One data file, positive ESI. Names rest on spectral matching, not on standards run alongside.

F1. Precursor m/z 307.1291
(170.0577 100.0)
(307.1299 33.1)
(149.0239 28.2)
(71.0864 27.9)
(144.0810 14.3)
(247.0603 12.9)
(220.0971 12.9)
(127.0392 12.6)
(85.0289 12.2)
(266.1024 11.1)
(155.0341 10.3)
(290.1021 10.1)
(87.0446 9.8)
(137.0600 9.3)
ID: Ion formula probably C15H19N2O5+. (p = 0.60). RT = 350 s.
Annotated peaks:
  307.1299 = C15H19N2O5+ precursor
  266.1024 = C13H16NO5+ (C2H3N lost)
  247.0603 = C13H11O5+ (C2H8N2 lost)
  220.0971 = C12H14NO3+ (C3H5NO2 lost)
  170.0577 = C8H10O4+•
  155.0341 = C7H7O4+
  149.0239 = C8H5O3+
  144.0810 = C10H10N+
  137.0600 = C8H9O2+
  127.0392 = C6H7O3+
  87.0446 = C4H7O2+
  85.0289 = C4H5O2+
  71.0864 = C5H11+

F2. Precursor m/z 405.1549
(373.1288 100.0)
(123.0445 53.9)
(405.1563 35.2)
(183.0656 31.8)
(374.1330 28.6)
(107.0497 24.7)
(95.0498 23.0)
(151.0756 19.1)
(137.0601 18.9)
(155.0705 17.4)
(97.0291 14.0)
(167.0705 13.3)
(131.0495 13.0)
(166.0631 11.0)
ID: Likely formula C21H24O8 ([M+H]+, ion C21H25O8+). (p = 0.71). RT = 346 s.
Annotated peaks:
  405.1563 = C21H25O8+ precursor
  373.1288 = C20H21O7+ (CH4O lost)
  183.0656 = C9H11O4+
  167.0705 = C9H11O3+
  166.0631 = C9H10O3+•
  155.0705 = C8H11O3+
  151.0756 = C9H11O2+
  137.0601 = C8H9O2+
  131.0495 = C9H7O+
  123.0445 = C7H7O2+
  107.0497 = C7H7O+
  97.0291 = C5H5O2+
  95.0498 = C6H7O+

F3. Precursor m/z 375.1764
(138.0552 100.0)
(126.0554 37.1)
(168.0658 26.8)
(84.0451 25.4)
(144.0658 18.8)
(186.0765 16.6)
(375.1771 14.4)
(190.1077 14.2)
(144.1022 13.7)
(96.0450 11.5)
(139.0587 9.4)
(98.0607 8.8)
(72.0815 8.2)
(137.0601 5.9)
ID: Ion formula probably C16H27N2O8+. (p = 0.83). RT = 343 s.
Annotated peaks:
  375.1771 = C16H27N2O8+ precursor
  190.1077 = C8H16NO4+
  186.0765 = C8H12NO4+
  168.0658 = C8H10NO3+
  144.1022 = C7H14NO2+
  144.0658 = C6H10NO3+
  138.0552 = C7H8NO2+
  137.0601 = C8H9O2+
  126.0554 = C6H8NO2+
  98.0607 = C5H8NO+
  96.0450 = C5H6NO+
  84.0451 = C4H6NO+
  72.0815 = C4H10N+

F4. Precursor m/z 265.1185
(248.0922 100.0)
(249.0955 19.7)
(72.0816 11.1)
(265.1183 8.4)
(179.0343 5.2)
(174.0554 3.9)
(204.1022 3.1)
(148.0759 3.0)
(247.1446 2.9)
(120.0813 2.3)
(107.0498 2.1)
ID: The ion is C13H17N2O4+. (p = 0.96). RT = 352 s.
Annotated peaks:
  265.1183 = C13H17N2O4+ precursor
  248.0922 = C13H14NO4+ (NH3 lost)
  179.0343 = C9H7O4+ (C4H10N2 lost)
  72.0816 = C4H10N+

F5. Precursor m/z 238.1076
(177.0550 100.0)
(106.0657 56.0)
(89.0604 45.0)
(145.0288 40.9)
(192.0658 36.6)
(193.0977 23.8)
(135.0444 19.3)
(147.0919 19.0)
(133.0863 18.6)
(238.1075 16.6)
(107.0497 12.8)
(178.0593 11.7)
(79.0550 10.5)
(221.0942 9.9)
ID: Likely formula C12H15NO4 ([M+H]+, ion C12H16NO4+). (p = 0.86). RT = 355 s.
Ranked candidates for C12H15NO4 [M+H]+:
  2-aminoethyl (E)-3-(4-hydroxy-3-methoxyphenyl)prop-2-enoate, COc1cc(C=CC(=O)OCCN)ccc1O 18%
  COc1cc(C=CC(=O)NCCO)ccc1O 9%
  other 73%
Annotated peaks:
  238.1075 = C12H16NO4+ precursor
  192.0658 = C10H10NO3+ (C2H6O lost)
  177.0550 = C10H9O3+ (C2H7NO lost)
  145.0288 = C9H5O2+ (C3H11NO2 lost)
  135.0444 = C8H7O2+
  133.0863 = C6H13O3+
  107.0497 = C7H7O+
  106.0657 = C7H8N+
  89.0604 = C4H9O2+
  79.0550 = C6H7+

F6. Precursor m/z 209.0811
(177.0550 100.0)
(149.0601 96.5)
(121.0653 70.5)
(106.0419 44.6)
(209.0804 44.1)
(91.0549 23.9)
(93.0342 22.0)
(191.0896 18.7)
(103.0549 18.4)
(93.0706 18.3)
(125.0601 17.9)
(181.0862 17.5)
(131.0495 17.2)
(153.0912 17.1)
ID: The ion is C11H13O4+. (p = 1.00). RT = 345 s.
Annotated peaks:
  209.0804 = C11H13O4+ precursor
  181.0862 = C10H13O3+ (CO lost)
  177.0550 = C10H9O3+ (CH4O lost)
  153.0912 = C9H13O2+ (C2O2 lost)
  149.0601 = C9H9O2+ (C2H4O2 lost)
  131.0495 = C9H7O+ (C2H6O3 lost)
  125.0601 = C7H9O2+ (C4H4O2 lost)
  121.0653 = C8H9O+ (C3H4O3 lost)
  106.0419 = C7H6O+•
  103.0549 = C8H7+
  93.0706 = C7H9+
  93.0342 = C6H5O+
  91.0549 = C7H7+

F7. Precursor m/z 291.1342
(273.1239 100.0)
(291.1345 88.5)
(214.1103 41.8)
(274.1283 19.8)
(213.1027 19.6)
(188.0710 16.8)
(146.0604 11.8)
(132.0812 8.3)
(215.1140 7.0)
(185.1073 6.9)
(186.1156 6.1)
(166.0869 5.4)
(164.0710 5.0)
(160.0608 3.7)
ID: Likely formula C15H18N2O4 ([M+H]+, ion C15H19N2O4+). (p = 0.96). RT = 363 s.
Ranked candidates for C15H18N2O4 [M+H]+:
  CC(CC(=O)O)NC(Cc1c[nH]c2ccccc12)C(=O)O 42%
  O=C(O)CCCNC(Cc1c[nH]c2ccccc12)C(=O)O 19%
  O=C(O)CCC(NCCc1c[nH]c2ccccc12)C(=O)O 6%
  other 33%
Annotated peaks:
  291.1345 = C15H19N2O4+ precursor
  273.1239 = C15H17N2O3+ (H2O lost)
  214.1103 = C13H14N2O+•
  213.1027 = C13H13N2O+ (C2H6O3 lost)
  188.0710 = C11H10NO2+
  185.1073 = C12H13N2+
  166.0869 = C9H12NO2+
  164.0710 = C9H10NO2+
  146.0604 = C9H8NO+
  132.0812 = C9H10N+

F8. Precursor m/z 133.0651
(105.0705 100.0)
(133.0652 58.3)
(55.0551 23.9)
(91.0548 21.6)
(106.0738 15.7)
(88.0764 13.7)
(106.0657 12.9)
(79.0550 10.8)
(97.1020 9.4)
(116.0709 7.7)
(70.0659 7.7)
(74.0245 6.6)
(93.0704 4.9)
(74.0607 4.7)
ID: The ion is C9H9O+. (p = 1.00). RT = 356 s.
Annotated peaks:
  133.0652 = C9H9O+ precursor
  105.0705 = C8H9+ (CO lost)
  91.0548 = C7H7+ (C2H2O lost)
  79.0550 = C6H7+ (C3H2O lost)

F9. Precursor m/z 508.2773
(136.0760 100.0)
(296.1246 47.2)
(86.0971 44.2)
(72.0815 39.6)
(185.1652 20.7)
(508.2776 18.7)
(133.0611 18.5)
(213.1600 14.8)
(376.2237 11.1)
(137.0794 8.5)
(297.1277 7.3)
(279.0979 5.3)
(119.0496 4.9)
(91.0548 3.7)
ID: Likely formula C24H37N5O7 ([M+H]+, ion C24H38N5O7+). Class: Polypeptides. (p = 1.00). RT = 360 s.
Annotated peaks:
  508.2776 = C24H38N5O7+ precursor
  376.2237 = C20H30N3O4+
  296.1246 = C13H18N3O5+
  279.0979 = C13H15N2O5+
  213.1600 = C11H21N2O2+
  185.1652 = C10H21N2O+
  136.0760 = C8H10NO+
  133.0611 = C4H9N2O3+
  119.0496 = C8H7O+
  86.0971 = C5H12N+
  72.0815 = C4H10N+

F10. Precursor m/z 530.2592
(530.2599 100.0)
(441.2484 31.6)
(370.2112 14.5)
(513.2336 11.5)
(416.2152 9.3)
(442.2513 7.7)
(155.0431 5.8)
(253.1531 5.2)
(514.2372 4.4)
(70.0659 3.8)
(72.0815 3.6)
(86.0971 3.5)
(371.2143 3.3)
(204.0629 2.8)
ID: Likely formula C24H37N5O7 ([M+Na]+, ion C24H37N5NaO7+). Class: Polypeptides. (p = 1.00). RT = 360 s.
Annotated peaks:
  530.2599 = C24H37N5NaO7+ precursor
  513.2336 = C24H34N4NaO7+ (NH3 lost)
  441.2484 = C22H34N4NaO4+ (C2H3NO3 lost)
  416.2152 = C17H30N5O7+
  370.2112 = C19H29N3NaO3+
  253.1531 = C11H22N2NaO3+
  204.0629 = C6H10N3O5+
  155.0431 = C4H8N2NaO3+
  86.0971 = C5H12N+
  72.0815 = C4H10N+
  70.0659 = C4H8N+

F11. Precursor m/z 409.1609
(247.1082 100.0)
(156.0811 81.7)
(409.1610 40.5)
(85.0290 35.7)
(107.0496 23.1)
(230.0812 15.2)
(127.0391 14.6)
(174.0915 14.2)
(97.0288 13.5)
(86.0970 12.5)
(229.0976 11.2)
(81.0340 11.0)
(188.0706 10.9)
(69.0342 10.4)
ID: Likely formula C19H24N2O8 ([M+H]+, ion C19H25N2O8+). (p = 0.94). RT = 344 s.
Annotated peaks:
  409.1610 = C19H25N2O8+ precursor
  247.1082 = C13H15N2O3+
  230.0812 = C13H12NO3+
  229.0976 = C13H13N2O2+
  188.0706 = C11H10NO2+
  174.0915 = C11H12NO+
  156.0811 = C11H10N+
  127.0391 = C6H7O3+
  107.0496 = C7H7O+
  97.0288 = C5H5O2+
  86.0970 = C5H12N+
  85.0290 = C4H5O2+
  81.0340 = C5H5O+
  69.0342 = C4H5O+

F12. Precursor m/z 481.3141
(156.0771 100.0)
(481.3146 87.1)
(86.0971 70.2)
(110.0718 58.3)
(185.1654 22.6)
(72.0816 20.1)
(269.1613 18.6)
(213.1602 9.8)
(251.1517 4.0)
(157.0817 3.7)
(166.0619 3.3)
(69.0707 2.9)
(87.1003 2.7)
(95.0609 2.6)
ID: Likely formula C23H40N6O5 ([M+H]+, ion C23H41N6O5+). Class: Polypeptides. (p = 0.99). RT = 360 s.
Annotated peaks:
  481.3146 = C23H41N6O5+ precursor
  269.1613 = C12H21N4O3+
  251.1517 = C12H19N4O2+
  213.1602 = C11H21N2O2+
  185.1654 = C10H21N2O+
  156.0771 = C6H10N3O2+
  110.0718 = C5H8N3+
  86.0971 = C5H12N+
  72.0816 = C4H10N+

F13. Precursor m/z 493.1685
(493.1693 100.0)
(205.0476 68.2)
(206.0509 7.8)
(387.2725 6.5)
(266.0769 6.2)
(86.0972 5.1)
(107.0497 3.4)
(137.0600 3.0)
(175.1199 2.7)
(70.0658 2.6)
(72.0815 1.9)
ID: Likely formula C22H30O11 ([M+Na]+, ion C22H30NaO11+). (p = 0.91). RT = 343 s.
Ranked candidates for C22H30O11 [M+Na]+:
  COc1cc(C(O)C(CO)Oc2c(OC)cc(C(O)C(O)CO)cc2OC)cc(OC)c1O (in silico) 18%
  other 82%
Annotated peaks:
  493.1693 = C22H30NaO11+ precursor
  205.0476 = C9H10NaO4+
  137.0600 = C8H9O2+
  107.0497 = C7H7O+

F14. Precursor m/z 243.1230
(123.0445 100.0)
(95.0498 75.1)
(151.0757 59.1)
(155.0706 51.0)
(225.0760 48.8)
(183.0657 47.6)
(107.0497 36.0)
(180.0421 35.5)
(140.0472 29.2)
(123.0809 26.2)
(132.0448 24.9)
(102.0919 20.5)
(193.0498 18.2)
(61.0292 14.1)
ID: Likely formula C12H18O5 ([M+H]+, ion C12H19O5+). (p = 0.92). RT = 343 s.
Annotated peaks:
  183.0657 = C9H11O4+ (C3H8O lost)
  155.0706 = C8H11O3+ (C4H8O2 lost)
  151.0757 = C9H11O2+ (C3H8O3 lost)
  140.0472 = C7H8O3+•
  123.0809 = C8H11O+
  123.0445 = C7H7O2+
  107.0497 = C7H7O+
  95.0498 = C6H7O+
  61.0292 = C2H5O2+

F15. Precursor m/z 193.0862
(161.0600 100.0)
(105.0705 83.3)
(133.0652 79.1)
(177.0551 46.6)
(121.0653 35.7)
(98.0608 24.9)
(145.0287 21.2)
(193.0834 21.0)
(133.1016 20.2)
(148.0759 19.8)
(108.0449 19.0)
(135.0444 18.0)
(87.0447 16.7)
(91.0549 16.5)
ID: The ion is C11H13O3+. (p = 1.00). RT = 358 s.
Annotated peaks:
  177.0551 = C10H9O3+ (CH4 lost)
  161.0600 = C10H9O2+ (CH4O lost)
  145.0287 = C9H5O2+ (C2H8O lost)
  135.0444 = C8H7O2+ (C3H6O lost)
  133.0652 = C9H9O+ (C2H4O2 lost)
  121.0653 = C8H9O+ (C3H4O2 lost)
  105.0705 = C8H9+ (C3H4O3 lost)
  91.0549 = C7H7+
  87.0447 = C4H7O2+

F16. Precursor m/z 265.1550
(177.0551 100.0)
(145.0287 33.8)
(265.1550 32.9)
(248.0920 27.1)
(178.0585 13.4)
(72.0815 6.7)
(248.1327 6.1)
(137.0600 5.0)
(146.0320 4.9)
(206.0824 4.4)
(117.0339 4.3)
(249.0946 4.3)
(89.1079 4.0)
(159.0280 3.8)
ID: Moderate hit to Feruloylputrescine, COc1cc(C=CC(=O)NCCCCN)ccc1O; C14H20N2O3 as [M+H]+. The formula is firmer than the structure. Belongs to Cinnamic acids and derivatives. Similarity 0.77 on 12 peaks. RT = 358 s.
Annotated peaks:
  265.1550 = C14H21N2O3+ precursor
  177.0551 = C10H9O3+ (C4H12N2 lost)
  145.0287 = C9H5O2+
  117.0339 = C8H5O+
  89.1079 = C4H13N2+
  72.0815 = C4H10N+

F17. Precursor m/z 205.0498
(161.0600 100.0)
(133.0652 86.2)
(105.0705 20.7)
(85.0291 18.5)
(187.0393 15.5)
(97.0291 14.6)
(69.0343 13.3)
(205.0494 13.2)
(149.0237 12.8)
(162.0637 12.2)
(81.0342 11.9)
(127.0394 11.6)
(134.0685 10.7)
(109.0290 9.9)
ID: The ion is C11H9O4+. (p = 1.00). RT = 363 s.
Annotated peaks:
  205.0494 = C11H9O4+ precursor
  187.0393 = C11H7O3+ (H2O lost)
  161.0600 = C10H9O2+ (CO2 lost)
  149.0237 = C8H5O3+ (C3H4O lost)
  133.0652 = C9H9O+ (C2O3 lost)
  109.0290 = C6H5O2+ (C5H4O2 lost)
  105.0705 = C8H9+ (C3O4 lost)
  97.0291 = C5H5O2+
  85.0291 = C4H5O2+
  81.0342 = C5H5O+
  69.0343 = C4H5O+

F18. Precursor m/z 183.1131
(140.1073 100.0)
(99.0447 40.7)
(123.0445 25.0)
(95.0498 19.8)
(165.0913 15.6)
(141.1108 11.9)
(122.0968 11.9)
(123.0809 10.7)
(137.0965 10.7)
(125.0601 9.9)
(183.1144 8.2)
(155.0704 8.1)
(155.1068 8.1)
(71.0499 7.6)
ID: The ion is C9H15N2O2+. (p = 0.98). RT = 341 s.
Annotated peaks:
  183.1144 = C9H15N2O2+ precursor
  140.1073 = C8H14NO+ (HNCO lost)
  125.0601 = C7H9O2+ (C2H6N2 lost)
  123.0809 = C8H11O+ (CH4N2O lost)
  123.0445 = C7H7O2+ (C2H8N2 lost)
  122.0968 = C8H12N+ (CH3NO2 lost)
  99.0447 = C5H7O2+ (C4H8N2 lost)
  95.0498 = C6H7O+ (C3H8N2O lost)
  71.0499 = C4H7O+

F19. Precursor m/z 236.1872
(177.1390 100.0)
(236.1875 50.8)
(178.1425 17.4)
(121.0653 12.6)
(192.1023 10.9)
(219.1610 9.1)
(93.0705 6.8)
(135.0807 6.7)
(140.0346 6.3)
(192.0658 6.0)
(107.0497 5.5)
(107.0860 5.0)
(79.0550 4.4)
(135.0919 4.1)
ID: Likely formula C12H21N5 ([M+H]+, ion C12H22N5+). (p = 0.96). RT = 351 s.
Annotated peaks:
  236.1875 = C12H22N5+ precursor
  219.1610 = C12H19N4+ (NH3 lost)
  177.1390 = C11H17N2+ (CH5N3 lost)
  135.0919 = C8H11N2+
  107.0860 = C8H11+
  93.0705 = C7H9+
  79.0550 = C6H7+

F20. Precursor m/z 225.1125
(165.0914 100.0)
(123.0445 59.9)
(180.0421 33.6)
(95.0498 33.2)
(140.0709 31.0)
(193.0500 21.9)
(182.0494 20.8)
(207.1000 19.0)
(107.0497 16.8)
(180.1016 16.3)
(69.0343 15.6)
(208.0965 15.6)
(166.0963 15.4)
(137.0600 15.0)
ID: The ion is C12H17O4+. (p = 1.00). RT = 342 s.
Annotated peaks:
  165.0914 = C10H13O2+ (C2H4O2 lost)
  137.0600 = C8H9O2+ (C4H8O2 lost)
  123.0445 = C7H7O2+
  107.0497 = C7H7O+
  95.0498 = C6H7O+
  69.0343 = C4H5O+

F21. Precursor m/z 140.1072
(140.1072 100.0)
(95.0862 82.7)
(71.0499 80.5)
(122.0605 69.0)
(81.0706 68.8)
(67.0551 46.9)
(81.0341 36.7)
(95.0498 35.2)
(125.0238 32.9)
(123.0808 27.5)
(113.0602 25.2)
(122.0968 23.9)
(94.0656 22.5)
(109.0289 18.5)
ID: The ion is C8H14NO+. (p = 0.94). RT = 342 s.
Annotated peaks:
  140.1072 = C8H14NO+ precursor
  123.0808 = C8H11O+ (NH3 lost)
  122.0968 = C8H12N+ (H2O lost)
  95.0862 = C7H11+ (CH3NO lost)
  95.0498 = C6H7O+ (C2H7N lost)
  94.0656 = C6H8N+ (C2H6O lost)
  81.0706 = C6H9+ (C2H5NO lost)
  81.0341 = C5H5O+ (C3H9N lost)
  71.0499 = C4H7O+ (C4H7N lost)
  67.0551 = C5H7+ (C3H7NO lost)

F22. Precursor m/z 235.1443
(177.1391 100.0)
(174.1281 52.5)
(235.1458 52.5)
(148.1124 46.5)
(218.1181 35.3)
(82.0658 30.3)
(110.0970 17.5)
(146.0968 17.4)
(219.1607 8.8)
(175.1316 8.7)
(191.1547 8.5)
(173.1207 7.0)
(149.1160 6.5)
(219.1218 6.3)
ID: Likely formula C13H18N2O2 ([M+H]+, ion C13H19N2O2+). (p = 0.83). RT = 354 s.
Annotated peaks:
  235.1458 = C13H19N2O2+ precursor
  218.1181 = C13H16NO2+ (NH3 lost)
  191.1547 = C12H19N2+ (CO2 lost)
  177.1391 = C11H17N2+ (C2H2O2 lost)
  174.1281 = C12H16N+ (CH3NO2 lost)
  148.1124 = C10H14N+ (C3H5NO2 lost)
  146.0968 = C10H12N+ (C3H7NO2 lost)
  110.0970 = C7H12N+
  82.0658 = C5H8N+

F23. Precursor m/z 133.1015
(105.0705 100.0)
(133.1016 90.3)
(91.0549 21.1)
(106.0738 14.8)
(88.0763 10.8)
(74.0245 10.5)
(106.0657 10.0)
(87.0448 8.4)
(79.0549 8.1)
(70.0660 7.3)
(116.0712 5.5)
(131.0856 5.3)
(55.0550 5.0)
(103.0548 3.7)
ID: The ion is C10H13+. Class: Benzene and substituted derivatives. (p = 1.00). RT = 359 s.
Annotated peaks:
  133.1016 = C10H13+ precursor
  105.0705 = C8H9+ (C2H4 lost)
  91.0549 = C7H7+ (C3H6 lost)
  79.0549 = C6H7+ (C4H6 lost)
  55.0550 = C4H7+ (C6H6 lost)

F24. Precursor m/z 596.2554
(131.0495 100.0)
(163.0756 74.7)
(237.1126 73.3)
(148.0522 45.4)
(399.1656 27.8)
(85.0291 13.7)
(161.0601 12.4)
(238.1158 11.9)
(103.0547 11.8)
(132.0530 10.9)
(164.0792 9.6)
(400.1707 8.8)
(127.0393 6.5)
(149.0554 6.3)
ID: Likely formula C25H38O15 ([M+NH4]+, ion C25H42NO15+). (p = 0.98). RT = 339 s.
Annotated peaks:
  399.1656 = C19H27O9+
  237.1126 = C13H17O4+
  163.0756 = C10H11O2+
  161.0601 = C10H9O2+
  148.0522 = C9H8O2+•
  131.0495 = C9H7O+
  127.0393 = C6H7O3+
  103.0547 = C8H7+
  85.0291 = C4H5O2+

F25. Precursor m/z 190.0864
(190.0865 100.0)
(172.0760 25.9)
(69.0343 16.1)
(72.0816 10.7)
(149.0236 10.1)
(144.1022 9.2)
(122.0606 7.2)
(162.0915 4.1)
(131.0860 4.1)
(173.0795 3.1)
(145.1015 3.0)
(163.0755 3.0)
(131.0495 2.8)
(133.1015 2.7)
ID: The ion is C11H12NO2+. (p = 0.96). RT = 345 s.
Annotated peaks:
  190.0865 = C11H12NO2+ precursor
  172.0760 = C11H10NO+ (H2O lost)
  163.0755 = C10H11O2+ (HCN lost)
  162.0915 = C10H12NO+ (CO lost)
  131.0860 = C10H11+ (CHNO2 lost)
  131.0495 = C9H7O+ (C2H5NO lost)
  122.0606 = C7H8NO+ (C4H4O lost)
  69.0343 = C4H5O+

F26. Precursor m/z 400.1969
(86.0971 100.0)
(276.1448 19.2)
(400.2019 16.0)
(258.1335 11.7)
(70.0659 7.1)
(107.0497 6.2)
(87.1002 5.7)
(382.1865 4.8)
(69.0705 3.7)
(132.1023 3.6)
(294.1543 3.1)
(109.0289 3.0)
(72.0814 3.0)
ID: The ion is C19H30NO8+. Class: Saccharolipids. (p = 0.99). RT = 356 s.
Annotated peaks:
  400.2019 = C19H30NO8+ precursor
  382.1865 = C19H28NO7+ (H2O lost)
  276.1448 = C12H22NO6+
  107.0497 = C7H7O+
  86.0971 = C5H12N+
  70.0659 = C4H8N+

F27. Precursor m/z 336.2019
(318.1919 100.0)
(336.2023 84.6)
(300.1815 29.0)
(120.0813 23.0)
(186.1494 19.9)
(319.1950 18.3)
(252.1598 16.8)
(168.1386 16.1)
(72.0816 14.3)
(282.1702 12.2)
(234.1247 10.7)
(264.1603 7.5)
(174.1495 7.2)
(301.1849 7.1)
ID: Likely formula C15H29NO7 ([M+H]+, ion C15H30NO7+). (p = 0.98). RT = 357 s.
Annotated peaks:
  336.2023 = C15H30NO7+ precursor
  318.1919 = C15H28NO6+ (H2O lost)
  300.1815 = C15H26NO5+ (2 H2O lost)
  282.1702 = C15H24NO4+ (3 H2O lost)
  264.1603 = C15H22NO3+ (H8O4 lost)
  252.1598 = C14H22NO3+ (CH8O4 lost)
  186.1494 = C10H20NO2+
  174.1495 = C9H20NO2+
  168.1386 = C10H18NO+
  120.0813 = C8H10N+
  72.0816 = C4H10N+

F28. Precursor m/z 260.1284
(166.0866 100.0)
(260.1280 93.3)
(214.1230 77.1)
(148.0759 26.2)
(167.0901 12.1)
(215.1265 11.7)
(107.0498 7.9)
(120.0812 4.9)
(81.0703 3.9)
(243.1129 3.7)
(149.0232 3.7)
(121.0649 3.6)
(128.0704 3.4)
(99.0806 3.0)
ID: Likely formula C15H17NO3 ([M+H]+, ion C15H18NO3+). (p = 0.92). RT = 348 s.
Annotated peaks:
  260.1280 = C15H18NO3+ precursor
  214.1230 = C14H16NO+ (CH2O2 lost)
  166.0866 = C9H12NO2+ (C6H6O lost)
  148.0759 = C9H10NO+
  120.0812 = C8H10N+
  107.0498 = C7H7O+

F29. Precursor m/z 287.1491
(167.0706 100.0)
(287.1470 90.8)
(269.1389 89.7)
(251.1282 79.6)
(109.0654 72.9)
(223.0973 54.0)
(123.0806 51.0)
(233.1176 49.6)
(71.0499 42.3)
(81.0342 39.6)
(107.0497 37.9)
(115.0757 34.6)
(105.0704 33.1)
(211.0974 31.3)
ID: Unassigned. RT = 352 s

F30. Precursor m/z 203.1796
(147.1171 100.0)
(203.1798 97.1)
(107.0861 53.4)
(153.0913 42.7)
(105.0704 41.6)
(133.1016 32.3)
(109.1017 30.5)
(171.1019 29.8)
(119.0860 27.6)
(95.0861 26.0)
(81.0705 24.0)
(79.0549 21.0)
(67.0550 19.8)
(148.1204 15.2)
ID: The ion is C15H23+. (p = 1.00). RT = 351 s.
Annotated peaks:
  203.1798 = C15H23+ precursor
  147.1171 = C11H15+ (C4H8 lost)
  133.1016 = C10H13+ (C5H10 lost)
  119.0860 = C9H11+ (C6H12 lost)
  109.1017 = C8H13+ (C7H10 lost)
  107.0861 = C8H11+ (C7H12 lost)
  105.0704 = C8H9+ (C7H14 lost)
  95.0861 = C7H11+
  81.0705 = C6H9+
  79.0549 = C6H7+
  67.0550 = C5H7+

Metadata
Organism or sample type: Cyrtopodium glutiniferum
Instrument: Q Exactive Plus
Preparation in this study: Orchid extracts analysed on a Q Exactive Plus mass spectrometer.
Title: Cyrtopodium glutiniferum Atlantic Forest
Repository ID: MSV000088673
